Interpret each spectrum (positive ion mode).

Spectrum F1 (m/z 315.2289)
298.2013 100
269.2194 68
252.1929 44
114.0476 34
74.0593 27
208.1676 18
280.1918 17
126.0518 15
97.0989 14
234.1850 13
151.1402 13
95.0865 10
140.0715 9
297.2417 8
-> Composition C16H31N2O4+; not identified further. Class: Carboxylic acids and derivatives. Eluted at 16.6 min.
Structure candidates for C16H27NO4 [M+NH4]+, most likely first: 3-oxo-C12 homoserine lactone, CCCCCCCCCC(=O)CC(=O)NC1CCOC1=O: 0.30 | none of these: 0.70
Assigned peaks: m/z 74.0593 C3H8NO+ | m/z 95.0865 C7H11+ | m/z 140.0715 C7H10NO2+ | m/z 208.1676 C13H22NO+ | m/z 234.1850 C15H24NO+ (loss of CH7NO3) | m/z 252.1929 C15H26NO2+ (loss of CH5NO2) | m/z 269.2194 C15H29N2O2+ (loss of CH2O2) | m/z 280.1918 C16H26NO3+ (loss of H2O + NH3) | m/z 298.2013 C16H28NO4+ (loss of NH3)

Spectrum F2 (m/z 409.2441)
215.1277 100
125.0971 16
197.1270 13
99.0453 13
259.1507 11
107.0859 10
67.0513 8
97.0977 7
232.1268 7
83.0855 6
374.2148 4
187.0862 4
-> Ion C19H37O9+, likely [M+H]+ of C19H36O9; structure open. Eluted at 17.4 min.
Structure candidates for C19H36O9 [M+H]+, most likely first: O=C(O)CCCCCCCC(=O)OCCOCCOCCOCCOCCO (in silico): 0.20 | none of these: 0.80
Assigned peaks: m/z 83.0855 C6H11+ | m/z 99.0453 C5H7O2+ | m/z 107.0859 C8H11+ | m/z 125.0971 C8H13O+ | m/z 215.1277 C11H19O4+ | m/z 259.1507 C13H23O5+

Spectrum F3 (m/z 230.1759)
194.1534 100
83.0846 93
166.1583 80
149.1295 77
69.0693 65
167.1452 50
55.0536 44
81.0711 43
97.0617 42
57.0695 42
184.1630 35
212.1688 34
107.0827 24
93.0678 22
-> Ion C12H24NO3+, likely [M+H]+ of C12H23NO3; structure open. Class: Fatty Acyls. Eluted at 18.2 min.
Structure candidates for C12H23NO3 [M+H]+, most likely first: 12-amino-12-oxododecanoic acid, NC(=O)CCCCCCCCCCC(=O)O (in silico): 0.20 | none of these: 0.80
Assigned peaks: m/z 55.0536 C4H7+ | m/z 57.0695 C4H9+ | m/z 69.0693 C5H9+ | m/z 81.0711 C6H9+ | m/z 83.0846 C6H11+ | m/z 93.0678 C7H9+ | m/z 166.1583 C11H20N+ (loss of CH2O2 + H2O) | m/z 194.1534 C12H20NO+ (loss of 2 H2O)

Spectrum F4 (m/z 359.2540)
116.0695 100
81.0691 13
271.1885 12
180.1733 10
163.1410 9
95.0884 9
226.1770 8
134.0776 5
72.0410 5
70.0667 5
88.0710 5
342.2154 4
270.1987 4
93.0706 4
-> No confident match or formula. Eluted at 19.7 min.

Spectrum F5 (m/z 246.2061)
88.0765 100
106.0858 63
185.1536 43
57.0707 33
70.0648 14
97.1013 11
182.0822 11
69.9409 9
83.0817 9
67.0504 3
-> Ion C13H28NO3+, likely [M+H]+ of C13H27NO3; structure open. Class: Fatty Acyls. Eluted at 19.6 min.
Structure candidates for C13H27NO3 [M+H]+, most likely first: N,N-bis(2-hydroxyethyl)nonanamide, CCCCCCCCC(=O)N(CCO)CCO: 0.28 | 2-(2-hydroxyethylamino)ethyl nonanoate, CCCCCCCCC(=O)OCCNCCO: 0.07 | none of these: 0.65
Assigned peaks: m/z 57.0707 C4H9+ | m/z 70.0648 C4H8N+ | m/z 88.0765 C4H10NO+ | m/z 97.1013 C7H13+ | m/z 106.0858 C4H12NO2+ | m/z 185.1536 C11H21O2+ (loss of C2H7NO)

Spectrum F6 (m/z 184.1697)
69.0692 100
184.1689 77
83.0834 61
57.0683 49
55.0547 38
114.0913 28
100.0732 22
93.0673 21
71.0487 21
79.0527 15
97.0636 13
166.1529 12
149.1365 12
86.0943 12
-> Composition C11H22NO+; not identified further. Eluted at 17.9 min.
Assigned peaks: m/z 55.0547 C4H7+ | m/z 57.0683 C4H9+ | m/z 69.0692 C5H9+ | m/z 71.0487 C4H7O+ | m/z 79.0527 C6H7+ | m/z 97.0636 C6H9O+ (loss of C5H13N) | m/z 114.0913 C6H12NO+ (loss of C5H10) | m/z 184.1689 C11H22NO+ (precursor)

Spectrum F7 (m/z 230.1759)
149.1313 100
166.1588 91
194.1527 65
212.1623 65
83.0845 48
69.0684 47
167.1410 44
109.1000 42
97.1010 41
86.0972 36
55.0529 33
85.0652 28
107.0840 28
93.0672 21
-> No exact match. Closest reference: Dodecanedioic acid, O=C(O)CCCCCCCCCCC(=O)O ([M+H]+ 231.1591), shifted by -0.9840 (+HN -O). 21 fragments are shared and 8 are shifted. Formula C12H23NO3, [M+H]+. Treat the relationship as a lead only. Eluted at 18.1 min.
Assigned peaks: m/z 55.0529 C4H7+ | m/z 69.0684 C5H9+ | m/z 83.0845 C6H11+ | m/z 85.0652 C5H9O+ | m/z 97.1010 C7H13+ | m/z 107.0840 C8H11+ | m/z 109.1000 C8H13+ | m/z 149.1313 C11H17+ (loss of CH7NO3) | m/z 166.1588 C11H20N+ (loss of CH2O2 + H2O) | m/z 167.1410 C11H19O+ (loss of CH5NO2) | m/z 194.1527 C12H20NO+ (loss of 2 H2O) | m/z 212.1623 C12H22NO2+ (loss of H2O)

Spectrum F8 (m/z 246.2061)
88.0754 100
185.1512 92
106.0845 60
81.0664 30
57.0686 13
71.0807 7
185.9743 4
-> Ion C13H28NO3+, likely [M+H]+ of C13H27NO3; structure open. Class: Fatty Acyls. Eluted at 19.7 min.
Structure candidates for C13H27NO3 [M+H]+, most likely first: N,N-bis(2-hydroxyethyl)nonanamide, CCCCCCCCC(=O)N(CCO)CCO: 0.28 | 2-(2-hydroxyethylamino)ethyl nonanoate, CCCCCCCCC(=O)OCCNCCO: 0.07 | none of these: 0.65
Assigned peaks: m/z 57.0686 C4H9+ | m/z 88.0754 C4H10NO+ | m/z 106.0845 C4H12NO2+ | m/z 185.1512 C11H21O2+ (loss of C2H7NO)

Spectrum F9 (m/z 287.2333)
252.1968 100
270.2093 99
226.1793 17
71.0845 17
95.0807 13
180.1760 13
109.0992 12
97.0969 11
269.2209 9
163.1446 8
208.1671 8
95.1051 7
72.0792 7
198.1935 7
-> Ion C15H31N2O3+, likely [M+H]+ of C15H30N2O3; structure open. Eluted at 16.5 min.
Structure candidates for C15H30N2O3 [M+H]+, most likely first: NC(=O)CCCCCCCCCCCC(=O)NCCO (in silico): 0.13 | none of these: 0.87
Assigned peaks: m/z 71.0845 C5H11+ | m/z 72.0792 C4H10N+ | m/z 109.0992 C8H13+ | m/z 163.1446 C7H19N2O2+ | m/z 208.1671 C13H22NO+ (loss of C2H9NO2) | m/z 226.1793 C13H24NO2+ (loss of C2H7NO) | m/z 252.1968 C15H26NO2+ (loss of H2O + NH3) | m/z 269.2209 C15H29N2O2+ (loss of H2O)

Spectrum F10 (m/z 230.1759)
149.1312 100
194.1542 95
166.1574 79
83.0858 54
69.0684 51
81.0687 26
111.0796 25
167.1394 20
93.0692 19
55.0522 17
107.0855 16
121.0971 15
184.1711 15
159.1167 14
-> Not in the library, but it fragments like Dodecanedioic acid (O=C(O)CCCCCCCCCCC(=O)O) offset by -0.9840 = +HN -O. 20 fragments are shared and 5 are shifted. Ion C12H24NO3+, neutral C12H23NO3. The scaffold is a hypothesis. Eluted at 17.7 min.
Assigned peaks: m/z 69.0684 C5H9+ | m/z 81.0687 C6H9+ | m/z 83.0858 C6H11+ | m/z 93.0692 C7H9+ | m/z 107.0855 C8H11+ | m/z 111.0796 C7H11O+ | m/z 149.1312 C11H17+ (loss of CH7NO3) | m/z 159.1167 C12H15+ (loss of H9NO3) | m/z 166.1574 C11H20N+ (loss of CH2O2 + H2O) | m/z 194.1542 C12H20NO+ (loss of 2 H2O)

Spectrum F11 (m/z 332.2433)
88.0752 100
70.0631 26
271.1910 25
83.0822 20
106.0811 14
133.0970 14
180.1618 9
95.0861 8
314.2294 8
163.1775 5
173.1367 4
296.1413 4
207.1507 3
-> Ion C17H34NO5+, likely [M+H]+ of C17H33NO5; structure open. Eluted at 19.2 min.
Structure candidates for C17H33NO5 [M+H]+, most likely first: O=C(O)CCCCCCCCCCCC(=O)OCCNCCO (in silico): 0.21 | none of these: 0.79
Assigned peaks: m/z 70.0631 C4H8N+ | m/z 88.0752 C4H10NO+ | m/z 95.0861 C7H11+ | m/z 271.1910 C15H27O4+ (loss of C2H7NO) | m/z 314.2294 C17H32NO4+ (loss of H2O)

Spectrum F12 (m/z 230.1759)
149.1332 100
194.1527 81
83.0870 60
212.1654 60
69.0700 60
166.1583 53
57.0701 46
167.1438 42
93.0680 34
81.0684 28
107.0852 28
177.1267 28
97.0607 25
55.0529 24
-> Ion C12H24NO3+, likely [M+H]+ of C12H23NO3; structure open. Class: Fatty Acyls. Eluted at 17.7 min.
Structure candidates for C12H23NO3 [M+H]+, most likely first: 12-amino-12-oxododecanoic acid, NC(=O)CCCCCCCCCCC(=O)O (in silico): 0.20 | none of these: 0.80
Assigned peaks: m/z 55.0529 C4H7+ | m/z 57.0701 C4H9+ | m/z 69.0700 C5H9+ | m/z 81.0684 C6H9+ | m/z 93.0680 C7H9+ | m/z 107.0852 C8H11+ | m/z 149.1332 C11H17+ (loss of CH7NO3) | m/z 166.1583 C11H20N+ (loss of CH2O2 + H2O) | m/z 167.1438 C11H19O+ (loss of CH5NO2) | m/z 177.1267 C12H17O+ (loss of 2 H2O + NH3) | m/z 194.1527 C12H20NO+ (loss of 2 H2O) | m/z 212.1654 C12H22NO2+ (loss of H2O)

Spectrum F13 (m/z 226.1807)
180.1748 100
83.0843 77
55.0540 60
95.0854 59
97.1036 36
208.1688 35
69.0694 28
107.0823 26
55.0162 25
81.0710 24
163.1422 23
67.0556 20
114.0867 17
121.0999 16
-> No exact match. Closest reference: FA 13:1;O2 ([M+H-H2O]+ 227.1642), shifted by -0.9840 (+HN -O). 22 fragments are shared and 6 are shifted. That gives C13H24NO2+. Treat the relationship as a lead only. Eluted at 20.0 min.
Assigned peaks: m/z 55.0162 C3H3O+ | m/z 55.0540 C4H7+ | m/z 69.0694 C5H9+ | m/z 81.0710 C6H9+ | m/z 83.0843 C6H11+ | m/z 95.0854 C7H11+ | m/z 121.0999 C9H13+ | m/z 180.1748 C12H22N+ (loss of CH2O2)

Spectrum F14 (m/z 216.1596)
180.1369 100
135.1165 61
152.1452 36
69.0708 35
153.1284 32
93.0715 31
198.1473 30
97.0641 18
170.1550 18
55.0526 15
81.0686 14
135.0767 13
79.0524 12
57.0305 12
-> Ion C11H22NO3+, likely [M+H]+ of C11H21NO3; structure open. Class: Fatty Acyls. Eluted at 15.3 min.
Structure candidates for C11H21NO3 [M+H]+, most likely first: 11-amino-11-oxoundecanoic acid, NC(=O)CCCCCCCCCC(=O)O (in silico): 0.18 | none of these: 0.82
Assigned peaks: m/z 55.0526 C4H7+ | m/z 69.0708 C5H9+ | m/z 79.0524 C6H7+ | m/z 81.0686 C6H9+ | m/z 97.0641 C6H9O+ | m/z 135.1165 C10H15+ (loss of CH7NO3) | m/z 153.1284 C10H17O+ (loss of CH5NO2) | m/z 180.1369 C11H18NO+ (loss of 2 H2O) | m/z 198.1473 C11H20NO2+ (loss of H2O)

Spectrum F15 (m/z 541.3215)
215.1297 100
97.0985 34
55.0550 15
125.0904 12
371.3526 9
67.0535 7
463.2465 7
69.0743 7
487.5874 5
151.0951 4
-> Unknown. Eluted at 18.6 min.

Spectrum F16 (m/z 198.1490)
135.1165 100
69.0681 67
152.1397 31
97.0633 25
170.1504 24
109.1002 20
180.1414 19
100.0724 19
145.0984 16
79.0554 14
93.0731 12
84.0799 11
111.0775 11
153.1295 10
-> Composition C11H20NO2+; not identified further. Eluted at 15.2 min.
Assigned peaks: m/z 69.0681 C5H9+ | m/z 79.0554 C6H7+ | m/z 84.0799 C5H10N+ | m/z 97.0633 C6H9O+ | m/z 109.1002 C8H13+ (loss of C3H7NO2) | m/z 135.1165 C10H15+ (loss of CH5NO2)

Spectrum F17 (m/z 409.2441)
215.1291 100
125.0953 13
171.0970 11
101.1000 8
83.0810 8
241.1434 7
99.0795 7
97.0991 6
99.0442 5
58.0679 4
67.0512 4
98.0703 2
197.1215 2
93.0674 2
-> No annotation. Eluted at 17.6 min.

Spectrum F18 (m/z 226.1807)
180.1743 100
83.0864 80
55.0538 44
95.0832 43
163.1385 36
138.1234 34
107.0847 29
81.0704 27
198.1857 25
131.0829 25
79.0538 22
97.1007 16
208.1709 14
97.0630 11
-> Composition C13H24NO2+; not identified further. Eluted at 20.7 min.
Assigned peaks: m/z 55.0538 C4H7+ | m/z 79.0538 C6H7+ | m/z 81.0704 C6H9+ | m/z 83.0864 C6H11+ | m/z 97.0630 C6H9O+ | m/z 97.1007 C7H13+ | m/z 107.0847 C8H11+ | m/z 180.1743 C12H22N+ (loss of CH2O2) | m/z 198.1857 C12H24NO+ (loss of CO)

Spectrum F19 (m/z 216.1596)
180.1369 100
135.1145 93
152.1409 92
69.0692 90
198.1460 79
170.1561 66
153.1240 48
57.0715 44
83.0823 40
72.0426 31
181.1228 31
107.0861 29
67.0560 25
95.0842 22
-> Ion C11H22NO3+, likely [M+H]+ of C11H21NO3; structure open. Class: Fatty Acyls. Eluted at 15.5 min.
Structure candidates for C11H21NO3 [M+H]+, most likely first: 11-amino-11-oxoundecanoic acid, NC(=O)CCCCCCCCCC(=O)O (in silico): 0.18 | none of these: 0.82
Assigned peaks: m/z 69.0692 C5H9+ | m/z 72.0426 C3H6NO+ | m/z 95.0842 C7H11+ | m/z 107.0861 C8H11+ | m/z 135.1145 C10H15+ (loss of CH7NO3) | m/z 180.1369 C11H18NO+ (loss of 2 H2O) | m/z 181.1228 C11H17O2+ (loss of H2O + NH3) | m/z 198.1460 C11H20NO2+ (loss of H2O)

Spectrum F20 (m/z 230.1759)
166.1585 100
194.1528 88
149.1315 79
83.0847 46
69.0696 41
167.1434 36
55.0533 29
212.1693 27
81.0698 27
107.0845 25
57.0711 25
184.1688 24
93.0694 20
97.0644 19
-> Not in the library, but it fragments like Dodecanedioic acid (O=C(O)CCCCCCCCCCC(=O)O) offset by -0.9840 = +HN -O. 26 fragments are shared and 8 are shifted. That gives C12H23NO3 ([M+H]+). Likely change: O replaced by NH (such as acid to amide). Treat the relationship as a lead only. Eluted at 17.9 min.
Assigned peaks: m/z 55.0533 C4H7+ | m/z 57.0711 C4H9+ | m/z 69.0696 C5H9+ | m/z 81.0698 C6H9+ | m/z 83.0847 C6H11+ | m/z 93.0694 C7H9+ | m/z 97.0644 C6H9O+ | m/z 107.0845 C8H11+ | m/z 149.1315 C11H17+ (loss of CH7NO3) | m/z 166.1585 C11H20N+ (loss of CH2O2 + H2O) | m/z 167.1434 C11H19O+ (loss of CH5NO2) | m/z 184.1688 C11H22NO+ (loss of CH2O2) | m/z 194.1528 C12H20NO+ (loss of 2 H2O)

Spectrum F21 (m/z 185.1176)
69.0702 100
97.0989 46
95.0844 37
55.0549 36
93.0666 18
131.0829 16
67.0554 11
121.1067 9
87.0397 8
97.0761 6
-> Composition C10H17O3+; not identified further. Eluted at 16.1 min.
Assigned peaks: m/z 55.0549 C4H7+ | m/z 67.0554 C5H7+ | m/z 69.0702 C5H9+ | m/z 95.0844 C7H11+ (loss of C3H6O3)

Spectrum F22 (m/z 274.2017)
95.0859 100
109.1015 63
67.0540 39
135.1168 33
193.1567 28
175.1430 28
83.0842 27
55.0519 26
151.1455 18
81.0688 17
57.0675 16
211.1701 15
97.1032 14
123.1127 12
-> Composition C14H28NO4+; not identified further. Eluted at 18.5 min.
Assigned peaks: m/z 67.0540 C5H7+ | m/z 81.0688 C6H9+ | m/z 83.0842 C6H11+ | m/z 95.0859 C7H11+ | m/z 109.1015 C8H13+ | m/z 135.1168 C10H15+ | m/z 193.1567 C13H21O+ (loss of CH7NO3) | m/z 211.1701 C13H23O2+ (loss of CH5NO2)

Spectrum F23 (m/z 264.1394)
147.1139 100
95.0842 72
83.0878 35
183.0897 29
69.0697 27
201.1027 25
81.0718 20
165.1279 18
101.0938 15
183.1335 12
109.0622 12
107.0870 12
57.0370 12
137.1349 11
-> No confident match or formula. Eluted at 19.5 min.

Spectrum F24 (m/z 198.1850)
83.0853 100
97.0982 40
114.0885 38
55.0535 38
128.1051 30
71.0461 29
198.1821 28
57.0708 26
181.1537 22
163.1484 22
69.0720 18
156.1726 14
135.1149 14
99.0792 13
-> Composition C12H24NO+; not identified further. Eluted at 20.2 min.
Assigned peaks: m/z 55.0535 C4H7+ | m/z 57.0708 C4H9+ | m/z 83.0853 C6H11+ | m/z 99.0792 C6H11O+ (loss of C6H13N) | m/z 128.1051 C7H14NO+ (loss of C5H10) | m/z 135.1149 C10H15+ (loss of C2H9NO) | m/z 156.1726 C10H22N+ (loss of C2H2O) | m/z 163.1484 C12H19+ (loss of H2O + NH3) | m/z 198.1821 C12H24NO+ (precursor)

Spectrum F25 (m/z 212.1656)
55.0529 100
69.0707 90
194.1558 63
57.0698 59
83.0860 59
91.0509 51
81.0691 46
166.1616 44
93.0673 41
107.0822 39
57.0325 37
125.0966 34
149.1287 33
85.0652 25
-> Composition C12H22NO2+; not identified further. Eluted at 18.1 min.
Assigned peaks: m/z 55.0529 C4H7+ | m/z 57.0325 C3H5O+ | m/z 57.0698 C4H9+ | m/z 69.0707 C5H9+ | m/z 81.0691 C6H9+ | m/z 83.0860 C6H11+ | m/z 85.0652 C5H9O+ | m/z 125.0966 C8H13O+ (loss of C4H9NO)

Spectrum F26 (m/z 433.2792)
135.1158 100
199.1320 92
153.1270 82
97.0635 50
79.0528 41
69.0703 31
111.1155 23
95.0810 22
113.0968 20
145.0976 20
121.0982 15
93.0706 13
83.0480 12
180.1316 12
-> Composition C22H41O8+; not identified further. This ion alone may not settle the call. Eluted at 18.8 min.
Assigned peaks: m/z 69.0703 C5H9+ | m/z 79.0528 C6H7+ | m/z 83.0480 C5H7O+ | m/z 93.0706 C7H9+ | m/z 97.0635 C6H9O+ | m/z 111.1155 C8H15+ | m/z 113.0968 C7H13O+ | m/z 135.1158 C10H15+ | m/z 153.1270 C10H17O+ | m/z 199.1320 C11H19O3+

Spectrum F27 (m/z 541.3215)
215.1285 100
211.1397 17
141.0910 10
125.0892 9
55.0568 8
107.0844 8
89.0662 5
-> No annotation. Eluted at 18.6 min.

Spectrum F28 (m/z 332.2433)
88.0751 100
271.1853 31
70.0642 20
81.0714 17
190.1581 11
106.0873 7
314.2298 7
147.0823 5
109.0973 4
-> Ion C17H34NO5+, likely [M+H]+ of C17H33NO5; structure open. Eluted at 19.2 min.
Structure candidates for C17H33NO5 [M+H]+, most likely first: O=C(O)CCCCCCCCCCCC(=O)OCCNCCO (in silico): 0.21 | none of these: 0.79
Assigned peaks: m/z 70.0642 C4H8N+ | m/z 88.0751 C4H10NO+ | m/z 106.0873 C4H12NO2+ | m/z 314.2298 C17H32NO4+ (loss of H2O)

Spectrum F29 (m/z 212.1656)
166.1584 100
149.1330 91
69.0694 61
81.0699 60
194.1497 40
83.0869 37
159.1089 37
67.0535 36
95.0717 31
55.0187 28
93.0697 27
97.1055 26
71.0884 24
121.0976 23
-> Composition C12H22NO2+; not identified further. Eluted at 17.7 min.
Assigned peaks: m/z 55.0187 C3H3O+ | m/z 67.0535 C5H7+ | m/z 69.0694 C5H9+ | m/z 81.0699 C6H9+ | m/z 93.0697 C7H9+ | m/z 149.1330 C11H17+ (loss of CH5NO2) | m/z 166.1584 C11H20N+ (loss of CH2O2)

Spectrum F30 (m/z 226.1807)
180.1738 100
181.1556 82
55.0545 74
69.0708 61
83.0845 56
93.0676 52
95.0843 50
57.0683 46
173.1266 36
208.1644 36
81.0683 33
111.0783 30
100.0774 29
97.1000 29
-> Composition C13H24NO2+; not identified further. Eluted at 20.5 min.
Assigned peaks: m/z 55.0545 C4H7+ | m/z 57.0683 C4H9+ | m/z 69.0708 C5H9+ | m/z 81.0683 C6H9+ | m/z 83.0845 C6H11+ | m/z 95.0843 C7H11+ | m/z 97.1000 C7H13+ | m/z 111.0783 C7H11O+ | m/z 180.1738 C12H22N+ (loss of CH2O2)

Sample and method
Species: Vibrio cholerae
MS platform: 6530A Q-TOF LC/MS
Strain: O1 El Tor A1552 smooth variant
Medium: Lysogeny Broth
Project: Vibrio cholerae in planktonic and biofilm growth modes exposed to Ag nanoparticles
